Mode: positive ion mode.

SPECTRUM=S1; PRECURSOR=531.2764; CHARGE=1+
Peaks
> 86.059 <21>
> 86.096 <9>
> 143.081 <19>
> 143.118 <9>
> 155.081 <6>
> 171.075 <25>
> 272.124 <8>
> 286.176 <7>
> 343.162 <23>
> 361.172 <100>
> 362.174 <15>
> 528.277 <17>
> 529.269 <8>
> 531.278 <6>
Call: Likely formula C22H38N6O9 ([M+H]+, ion C22H39N6O9+). tR 67 s.

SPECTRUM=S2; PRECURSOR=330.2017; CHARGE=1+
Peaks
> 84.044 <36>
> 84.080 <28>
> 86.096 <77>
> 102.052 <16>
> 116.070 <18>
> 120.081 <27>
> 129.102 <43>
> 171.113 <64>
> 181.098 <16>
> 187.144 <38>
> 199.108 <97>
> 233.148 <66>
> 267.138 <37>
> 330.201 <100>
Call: Likely formula C15H27N3O5 ([M+H]+, ion C15H28N3O5+). tR 84 s.

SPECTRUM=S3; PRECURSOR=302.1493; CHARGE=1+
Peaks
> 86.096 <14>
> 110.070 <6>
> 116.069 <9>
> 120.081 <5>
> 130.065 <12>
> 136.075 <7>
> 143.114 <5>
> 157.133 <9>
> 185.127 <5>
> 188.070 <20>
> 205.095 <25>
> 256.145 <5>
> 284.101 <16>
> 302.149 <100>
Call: Likely formula C16H19N3O3 ([M+H]+, ion C16H20N3O3+). tR 90 s.
Ranked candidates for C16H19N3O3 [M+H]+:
- prolyltryptophan, O=C(O)C(Cc1c[nH]c2ccccc12)NC(=O)C1CCCN1 0.43
- other 0.57

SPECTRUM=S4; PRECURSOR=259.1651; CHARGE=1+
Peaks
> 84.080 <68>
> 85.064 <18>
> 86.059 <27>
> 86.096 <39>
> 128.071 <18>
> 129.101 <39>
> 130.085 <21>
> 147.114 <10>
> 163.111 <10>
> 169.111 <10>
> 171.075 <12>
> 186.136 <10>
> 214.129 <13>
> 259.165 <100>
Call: Likely formula C12H22N2O4 ([M+H]+, ion C12H23N2O4+). tR 102 s.
Ranked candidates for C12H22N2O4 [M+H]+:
- CC(=O)CCCC(=O)NC(CCCCN)C(=O)O (in silico) 0.12
- CCC(C)C(=O)C(=O)NC(CCCCN)C(=O)O (in silico) 0.03
- other 0.85

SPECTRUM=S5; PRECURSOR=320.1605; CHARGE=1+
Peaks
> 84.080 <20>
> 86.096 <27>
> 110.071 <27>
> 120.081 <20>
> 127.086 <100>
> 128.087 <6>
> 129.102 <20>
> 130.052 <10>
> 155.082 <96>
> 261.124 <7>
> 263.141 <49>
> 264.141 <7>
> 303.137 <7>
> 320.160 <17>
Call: Likely formula C16H21N3O4 ([M+H]+, ion C16H22N3O4+). tR 125 s.
Ranked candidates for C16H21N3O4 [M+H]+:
- Gly-Phe-Pro, NCC(=O)NC(Cc1ccccc1)C(=O)N1CCCC1C(=O)O 0.09
- Gly-Pro-Phe, NCC(=O)N1CCCC1C(=O)NC(Cc1ccccc1)C(=O)O 0.09
- other 0.82

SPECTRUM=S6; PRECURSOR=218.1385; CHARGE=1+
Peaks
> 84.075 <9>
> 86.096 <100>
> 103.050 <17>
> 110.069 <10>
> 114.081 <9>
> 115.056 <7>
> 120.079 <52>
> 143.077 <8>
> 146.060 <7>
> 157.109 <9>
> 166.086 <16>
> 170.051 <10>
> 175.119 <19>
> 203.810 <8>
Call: Composition C10H20NO4+; not identified further. tR 136 s.

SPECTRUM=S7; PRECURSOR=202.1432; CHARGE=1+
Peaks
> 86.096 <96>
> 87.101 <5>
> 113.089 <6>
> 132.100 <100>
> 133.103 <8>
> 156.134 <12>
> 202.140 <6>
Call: Likely formula C10H19NO3 ([M+H]+, ion C10H20NO3+). tR 167 s.
Ranked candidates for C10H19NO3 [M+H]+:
- 3-methyl-2-(2-methylpropanoylamino)pentanoic acid, CCC(C)C(NC(=O)C(C)C)C(=O)O 0.06
- C4:0 N-Acyl Leucine, CCCC(=O)NC(CC(C)C)C(=O)O 0.04
- other 0.90

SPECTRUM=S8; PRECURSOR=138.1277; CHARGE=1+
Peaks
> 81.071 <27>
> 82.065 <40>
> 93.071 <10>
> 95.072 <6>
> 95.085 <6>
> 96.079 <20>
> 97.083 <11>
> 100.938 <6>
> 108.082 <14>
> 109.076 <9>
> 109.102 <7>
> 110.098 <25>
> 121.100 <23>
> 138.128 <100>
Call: Composition C9H16N+; not identified further. Possibly formed in the source. tR 212 s.

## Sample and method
Study organism: Homo sapiens
Instrument: maXis
Material: culture supernatant
Medium: reinforced clostridial medium
Method: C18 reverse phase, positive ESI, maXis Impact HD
Setting: aerobic
Extract: SPE, 100% methanol elution
Dataset: HMP cultures full set
Repository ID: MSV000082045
